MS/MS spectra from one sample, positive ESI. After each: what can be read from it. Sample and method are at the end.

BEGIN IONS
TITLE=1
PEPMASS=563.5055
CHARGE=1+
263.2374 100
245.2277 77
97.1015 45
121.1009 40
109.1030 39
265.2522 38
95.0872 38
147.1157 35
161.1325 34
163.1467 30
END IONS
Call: Ion formula C36H67O4+; adduct and structure open. Class: Fatty Acyls. Observed at 11.2 min.
Assigned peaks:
  95.0872 C7H11+
  97.1015 C7H13+
  109.1030 C8H13+
  121.1009 C9H13+
  147.1157 C11H15+
  161.1325 C12H17+
  245.2277 C18H29+
  263.2374 C18H31O+
  265.2522 C18H33O+

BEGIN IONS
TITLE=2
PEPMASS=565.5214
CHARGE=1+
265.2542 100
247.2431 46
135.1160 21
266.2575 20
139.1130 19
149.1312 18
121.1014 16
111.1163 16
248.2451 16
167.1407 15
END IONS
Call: Ion formula C36H69O4+; adduct and structure open. Observed at 11.9 min.
Assigned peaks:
  111.1163 C8H15+
  121.1014 C9H13+
  135.1160 C10H15+
  139.1130 C9H15O+
  247.2431 C18H31+
  265.2542 C18H33O+

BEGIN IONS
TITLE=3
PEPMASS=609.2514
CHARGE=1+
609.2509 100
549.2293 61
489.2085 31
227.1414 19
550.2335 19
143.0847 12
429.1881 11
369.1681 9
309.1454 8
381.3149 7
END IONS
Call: Likely formula C28H42O13 ([M+Na]+, ion C28H42NaO13+). Observed at 5.3 min.
Assigned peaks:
  309.1454 C18H22NaO3+
  369.1681 C20H26NaO5+
  429.1881 C22H30NaO7+
  549.2293 C26H38NaO11+ (C2H4O2 lost)
  609.2509 C28H42NaO13+ (precursor)

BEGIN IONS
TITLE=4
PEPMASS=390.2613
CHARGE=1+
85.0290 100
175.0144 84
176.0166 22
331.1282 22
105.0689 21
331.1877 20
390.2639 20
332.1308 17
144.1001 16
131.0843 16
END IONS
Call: Ion formula C21H37NNaO4+; adduct and structure open. Class: Fatty Acyls. This ion alone may not settle the call. Observed at 5.7 min.
Assigned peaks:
  85.0290 C4H5O2+
  331.1877 C18H28NaO4+ (C3H9N lost)
  390.2639 C21H37NNaO4+ (precursor)

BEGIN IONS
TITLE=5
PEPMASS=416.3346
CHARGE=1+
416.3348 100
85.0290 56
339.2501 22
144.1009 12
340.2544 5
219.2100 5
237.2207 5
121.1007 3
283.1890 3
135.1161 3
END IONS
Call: [M+H]+ of CAR 16:0;O, C23H45NO5. Observed at 5.6 min.
Assigned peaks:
  85.0290 C4H5O2+
  121.1007 C9H13+
  135.1161 C10H15+
  144.1009 C7H14NO2+
  219.2100 C16H27+
  237.2207 C16H29O+
  416.3348 C23H46NO5+ (precursor)

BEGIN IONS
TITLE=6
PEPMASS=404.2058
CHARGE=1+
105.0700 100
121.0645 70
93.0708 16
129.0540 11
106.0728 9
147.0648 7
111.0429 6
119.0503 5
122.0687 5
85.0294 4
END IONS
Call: Likely formula C22H26O6 ([M+NH4]+, ion C22H30NO6+). Observed at 5.4 min.
Assigned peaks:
  93.0708 C7H9+
  105.0700 C8H9+
  111.0429 C6H7O2+
  119.0503 C8H7O+
  121.0645 C8H9O+
  129.0540 C6H9O3+
  147.0648 C6H11O4+
Structure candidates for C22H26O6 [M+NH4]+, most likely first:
  Cc1ccc(C2OC3COC(c4ccc(C)cc4)OC3C(C(O)CO)O2)cc1 (0.47)
  Cc1ccc(C2OCC(C(O)C(O)C3COC(c4ccc(C)cc4)O3)O2)cc1 (0.09)
  Cc1ccccc1C1OC2COC(c3ccccc3C)OC2C(C(O)CO)O1 (0.04)
  Cc1ccc(C2OCC(C3OC(c4ccc(C)cc4)OC3C(O)CO)O2)cc1 (0.03)
  none of these (0.37)

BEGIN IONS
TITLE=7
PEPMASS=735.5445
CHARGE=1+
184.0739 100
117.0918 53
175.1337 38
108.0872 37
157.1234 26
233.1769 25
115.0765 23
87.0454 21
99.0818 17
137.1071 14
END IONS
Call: Ion formula C42H76N2O6P+; adduct and structure open. Observed at 9.4 min.
Assigned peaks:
  87.0454 C4H7O2+
  99.0818 C6H11O+
  115.0765 C6H11O2+
  117.0918 C6H13O2+
  137.1071 C8H13N2+
  157.1234 C9H17O2+
  175.1337 C9H19O3+
  184.0739 C5H15NO4P+

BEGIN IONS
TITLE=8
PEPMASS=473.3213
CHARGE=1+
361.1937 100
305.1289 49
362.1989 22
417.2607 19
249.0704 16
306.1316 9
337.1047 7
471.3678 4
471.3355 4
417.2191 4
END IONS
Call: Likely formula C29H45O3P ([M+H]+, ion C29H46O3P+). Observed at 9.3 min.
Assigned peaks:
  305.1289 C17H22O3P+
  361.1937 C21H30O3P+
  417.2607 C25H38O3P+ (C4H8 lost)
Structure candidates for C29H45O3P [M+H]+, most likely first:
  CC(C)(C)c1ccc(OP(C)(=O)Oc2ccc(C(C)(C)C)cc2C(C)(C)C)c(C(C)(C)C)c1 (0.25)
  bis(2,4-ditert-butylphenyl) methyl phosphite, COP(Oc1ccc(C(C)(C)C)cc1C(C)(C)C)Oc1ccc(C(C)(C)C)cc1C(C)(C)C (0.14)
  Cc1cc(C(C)(C)C)c(OP(O)Oc2ccc(C(C)(C)C)cc2C(C)(C)C)c(C(C)(C)C)c1 (0.11)
  none of these (0.50)

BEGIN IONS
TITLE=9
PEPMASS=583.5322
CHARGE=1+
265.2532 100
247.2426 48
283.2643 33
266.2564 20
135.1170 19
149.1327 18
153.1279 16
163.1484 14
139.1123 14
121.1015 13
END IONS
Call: Likely formula C36H70O5 ([M+H]+, ion C36H71O5+). Class: Fatty Acyls. Observed at 10.5 min.
Assigned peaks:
  121.1015 C9H13+
  135.1170 C10H15+
  139.1123 C9H15O+
  149.1327 C11H17+
  153.1279 C10H17O+
  163.1484 C12H19+
  247.2426 C18H31+
  265.2532 C18H33O+
  283.2643 C18H35O2+
Structure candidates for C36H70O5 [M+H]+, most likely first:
  12-(12-hydroxyoctadecanoyloxy)octadecanoic acid, CCCCCCC(O)CCCCCCCCCCC(=O)OC(CCCCCC)CCCCCCCCCCC(=O)O (0.13)
  12-(7-hydroxyoctadecanoyloxy)octadecanoic acid, CCCCCCCCCCCC(O)CCCCCC(=O)OC(CCCCCC)CCCCCCCCCCC(=O)O (0.06)
  none of these (0.81)

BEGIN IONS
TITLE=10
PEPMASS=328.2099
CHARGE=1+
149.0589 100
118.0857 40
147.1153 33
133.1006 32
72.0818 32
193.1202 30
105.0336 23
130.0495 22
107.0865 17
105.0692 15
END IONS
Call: Ion formula C17H30NO5+; adduct and structure open. Observed at 5.5 min.
Assigned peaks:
  72.0818 C4H10N+
  105.0336 C7H5O+
  105.0692 C8H9+
  107.0865 C8H11+
  118.0857 C5H12NO2+
  130.0495 C5H8NO3+
  133.1006 C10H13+
  149.0589 C9H9O2+

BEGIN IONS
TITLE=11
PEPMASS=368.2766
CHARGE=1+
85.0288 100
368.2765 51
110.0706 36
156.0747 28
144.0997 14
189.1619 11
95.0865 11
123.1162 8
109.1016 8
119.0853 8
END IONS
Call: Ion formula C21H38NO4+; adduct and structure open. Observed at 5.7 min.
Assigned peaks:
  85.0288 C4H5O2+
  95.0865 C7H11+
  109.1016 C8H13+
  119.0853 C9H11+
  123.1162 C9H15+

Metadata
Source: Homo sapiens
MS platform: maXis
Preparation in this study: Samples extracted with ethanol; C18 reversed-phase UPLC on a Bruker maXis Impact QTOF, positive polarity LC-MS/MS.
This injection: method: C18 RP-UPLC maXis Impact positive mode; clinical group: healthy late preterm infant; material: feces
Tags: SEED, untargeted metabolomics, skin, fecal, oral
